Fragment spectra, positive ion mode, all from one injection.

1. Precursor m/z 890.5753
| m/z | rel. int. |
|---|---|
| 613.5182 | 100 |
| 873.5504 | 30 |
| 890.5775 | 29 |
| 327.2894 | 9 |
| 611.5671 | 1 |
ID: C46H85NO13P+; most likely C46H81O13P as [M+NH4]+. No structure assigned. Retention time: 333 s.

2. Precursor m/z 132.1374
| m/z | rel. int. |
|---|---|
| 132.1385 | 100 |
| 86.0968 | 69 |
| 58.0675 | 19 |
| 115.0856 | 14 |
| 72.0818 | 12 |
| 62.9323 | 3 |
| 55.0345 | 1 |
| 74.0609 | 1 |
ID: C7H18NO+; most likely C7H17NO as [M+H]+. No structure assigned. Class: Organonitrogen compounds. Retention time: 422 s.

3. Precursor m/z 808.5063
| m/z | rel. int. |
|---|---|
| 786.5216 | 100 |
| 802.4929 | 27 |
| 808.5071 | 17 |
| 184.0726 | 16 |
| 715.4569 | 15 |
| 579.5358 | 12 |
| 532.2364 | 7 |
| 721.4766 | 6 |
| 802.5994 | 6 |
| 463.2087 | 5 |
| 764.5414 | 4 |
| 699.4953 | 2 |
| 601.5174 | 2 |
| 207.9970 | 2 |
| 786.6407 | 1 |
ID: Not annotated. Retention time: 378 s.

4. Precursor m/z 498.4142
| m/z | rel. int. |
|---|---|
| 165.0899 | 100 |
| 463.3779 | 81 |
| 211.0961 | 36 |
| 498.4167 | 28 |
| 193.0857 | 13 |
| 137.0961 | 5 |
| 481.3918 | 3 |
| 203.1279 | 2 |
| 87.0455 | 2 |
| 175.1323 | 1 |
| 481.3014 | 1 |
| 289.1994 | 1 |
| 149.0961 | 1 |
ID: C29H56NO5+; most likely C29H52O5 as [M+NH4]+. No structure assigned. Retention time: 326 s.

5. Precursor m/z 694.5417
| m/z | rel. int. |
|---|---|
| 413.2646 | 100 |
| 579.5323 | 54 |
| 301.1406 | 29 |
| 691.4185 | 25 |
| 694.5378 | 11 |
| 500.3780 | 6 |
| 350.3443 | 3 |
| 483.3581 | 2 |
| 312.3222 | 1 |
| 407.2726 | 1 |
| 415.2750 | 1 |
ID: C37H77NO8P+; most likely C37H73O8P as [M+NH4]+. No structure assigned. Class: Glycerophospholipids. Retention time: 250 s.

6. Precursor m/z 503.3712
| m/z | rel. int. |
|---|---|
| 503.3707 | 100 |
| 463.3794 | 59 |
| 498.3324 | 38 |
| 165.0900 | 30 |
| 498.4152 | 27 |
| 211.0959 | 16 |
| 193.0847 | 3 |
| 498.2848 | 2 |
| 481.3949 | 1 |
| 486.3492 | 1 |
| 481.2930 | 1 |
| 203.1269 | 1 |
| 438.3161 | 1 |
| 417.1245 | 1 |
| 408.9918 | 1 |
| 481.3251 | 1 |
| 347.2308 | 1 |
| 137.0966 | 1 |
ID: C29H52NaO5+; most likely C29H52O5 as [M+Na]+. No structure assigned. Another ion of the same compound would help confirm this. Retention time: 327 s.

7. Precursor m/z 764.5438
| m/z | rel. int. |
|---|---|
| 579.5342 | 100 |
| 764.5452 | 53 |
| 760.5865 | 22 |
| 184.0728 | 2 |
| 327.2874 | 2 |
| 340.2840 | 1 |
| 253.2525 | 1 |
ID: phosphatidylserine; PS 34:0; C40H78NO10P; [M+H]+. Retention time: 399 s.

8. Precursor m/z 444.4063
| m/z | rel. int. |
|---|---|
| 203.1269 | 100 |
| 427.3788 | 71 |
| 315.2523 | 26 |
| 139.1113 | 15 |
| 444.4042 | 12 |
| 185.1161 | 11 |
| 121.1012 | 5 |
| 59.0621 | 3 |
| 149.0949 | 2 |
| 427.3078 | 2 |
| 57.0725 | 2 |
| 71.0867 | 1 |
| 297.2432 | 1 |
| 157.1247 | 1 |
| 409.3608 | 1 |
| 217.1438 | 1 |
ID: Composition C26H54NO4+; not identified further. Class: Fatty Acyls. Retention time: 339 s.

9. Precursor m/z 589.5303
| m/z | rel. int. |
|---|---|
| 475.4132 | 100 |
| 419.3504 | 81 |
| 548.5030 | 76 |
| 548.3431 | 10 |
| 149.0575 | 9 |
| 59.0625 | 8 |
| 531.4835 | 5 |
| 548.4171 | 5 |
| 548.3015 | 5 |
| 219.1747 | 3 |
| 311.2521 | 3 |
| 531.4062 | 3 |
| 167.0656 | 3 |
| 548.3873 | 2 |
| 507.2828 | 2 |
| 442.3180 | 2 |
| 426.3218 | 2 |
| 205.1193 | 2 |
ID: Composition C37H69N2O3+; not identified further. Another ion of the same compound would help confirm this. Retention time: 491 s.

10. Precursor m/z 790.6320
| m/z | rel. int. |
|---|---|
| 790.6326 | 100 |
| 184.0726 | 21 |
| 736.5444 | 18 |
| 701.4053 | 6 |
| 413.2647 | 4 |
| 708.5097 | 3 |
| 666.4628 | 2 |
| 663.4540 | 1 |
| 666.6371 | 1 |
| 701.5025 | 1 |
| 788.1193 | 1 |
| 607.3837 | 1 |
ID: Lipid: PC 36:0 (C44H88NO8P, [M+H]+). Only the total of carbons and double bonds is known. Retention time: 457 s.

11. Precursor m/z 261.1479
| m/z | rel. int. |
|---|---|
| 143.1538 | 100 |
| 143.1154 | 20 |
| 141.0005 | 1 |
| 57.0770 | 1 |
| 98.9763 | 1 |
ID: No confident match or formula. Retention time: 246 s.

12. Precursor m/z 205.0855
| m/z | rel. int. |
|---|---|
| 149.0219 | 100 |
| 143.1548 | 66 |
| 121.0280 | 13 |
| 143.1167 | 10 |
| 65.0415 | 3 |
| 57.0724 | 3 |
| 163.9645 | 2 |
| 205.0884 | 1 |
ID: Composition C12H13O3+; not identified further. Possibly formed in the source. Retention time: 412 s.

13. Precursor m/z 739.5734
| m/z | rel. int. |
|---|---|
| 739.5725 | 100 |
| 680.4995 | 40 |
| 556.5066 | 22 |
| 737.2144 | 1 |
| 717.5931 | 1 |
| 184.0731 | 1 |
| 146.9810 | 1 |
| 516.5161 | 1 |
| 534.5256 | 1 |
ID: C40H81N2NaO6P+; most likely C40H81N2O6P as [M+Na]+. No structure assigned. Retention time: 364 s.

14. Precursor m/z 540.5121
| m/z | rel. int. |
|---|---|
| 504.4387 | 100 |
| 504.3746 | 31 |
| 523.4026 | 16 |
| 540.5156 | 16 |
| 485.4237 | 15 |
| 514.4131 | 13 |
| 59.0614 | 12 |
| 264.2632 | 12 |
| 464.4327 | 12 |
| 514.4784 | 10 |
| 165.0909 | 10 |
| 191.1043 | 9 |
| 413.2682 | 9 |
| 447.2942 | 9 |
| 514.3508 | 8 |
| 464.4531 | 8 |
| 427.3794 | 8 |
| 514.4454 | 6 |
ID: Unassigned. Retention time: 329 s.

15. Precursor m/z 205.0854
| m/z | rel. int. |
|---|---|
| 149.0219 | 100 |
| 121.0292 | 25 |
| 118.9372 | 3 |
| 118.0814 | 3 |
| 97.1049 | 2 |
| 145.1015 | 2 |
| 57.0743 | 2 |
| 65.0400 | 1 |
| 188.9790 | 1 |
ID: Composition C12H13O3+; not identified further. Class: Benzene and substituted derivatives. Possibly formed in the source. Retention time: 381 s.

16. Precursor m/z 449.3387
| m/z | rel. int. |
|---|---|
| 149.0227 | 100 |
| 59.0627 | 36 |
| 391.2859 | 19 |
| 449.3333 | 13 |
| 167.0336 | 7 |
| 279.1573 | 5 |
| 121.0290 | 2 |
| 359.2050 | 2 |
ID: Not annotated. Retention time: 464 s.

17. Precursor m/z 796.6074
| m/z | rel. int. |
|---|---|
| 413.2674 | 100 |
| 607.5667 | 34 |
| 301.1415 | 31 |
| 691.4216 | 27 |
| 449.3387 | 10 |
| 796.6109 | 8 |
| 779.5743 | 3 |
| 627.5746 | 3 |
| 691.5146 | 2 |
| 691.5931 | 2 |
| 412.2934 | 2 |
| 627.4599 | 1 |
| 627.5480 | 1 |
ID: Level 3: PG 36:0 | C42H83O10P | [M+NH4]+. Retention time: 417 s.

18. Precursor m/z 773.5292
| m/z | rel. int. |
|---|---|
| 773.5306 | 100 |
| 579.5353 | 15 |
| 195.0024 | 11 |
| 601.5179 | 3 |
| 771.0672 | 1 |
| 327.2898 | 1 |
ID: C40H79NaO10P+; most likely C40H79O10P as [M+Na]+. No structure assigned. Class: Glycerophospholipids. Retention time: 380 s.

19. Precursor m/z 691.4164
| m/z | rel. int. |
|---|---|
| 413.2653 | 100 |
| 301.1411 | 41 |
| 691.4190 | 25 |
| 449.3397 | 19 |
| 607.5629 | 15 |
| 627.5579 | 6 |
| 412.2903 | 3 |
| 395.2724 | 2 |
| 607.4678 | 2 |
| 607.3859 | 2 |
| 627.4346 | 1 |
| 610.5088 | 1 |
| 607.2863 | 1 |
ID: C40H60NaO8+; most likely C40H60O8 as [M+Na]+. No structure assigned. Retention time: 417 s.
Ranked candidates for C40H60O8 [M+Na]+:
- CCC(C)C(=O)c1c(O)c(CC=C(C)C)c(O)c(C(CCCCC(C)C)c2c(O)c(CC=C(C)C)c(O)c(C(O)C(C)CC)c2O)c1O (in silico): 0.19
- other: 0.81

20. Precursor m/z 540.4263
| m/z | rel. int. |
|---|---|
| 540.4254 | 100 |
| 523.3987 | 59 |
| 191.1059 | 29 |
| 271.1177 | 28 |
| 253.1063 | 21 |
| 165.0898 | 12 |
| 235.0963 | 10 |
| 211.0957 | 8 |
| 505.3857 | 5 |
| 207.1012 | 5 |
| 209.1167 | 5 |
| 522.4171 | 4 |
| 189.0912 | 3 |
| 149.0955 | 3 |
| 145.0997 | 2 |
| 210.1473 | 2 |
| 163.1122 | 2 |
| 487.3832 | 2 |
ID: Ion formula probably C31H58NO6+. Retention time: 227 s.

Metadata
Organism or sample type: Mus musculus
Run details: run type: standard; method: QTOF positive mode; material: lipid standards
Dataset: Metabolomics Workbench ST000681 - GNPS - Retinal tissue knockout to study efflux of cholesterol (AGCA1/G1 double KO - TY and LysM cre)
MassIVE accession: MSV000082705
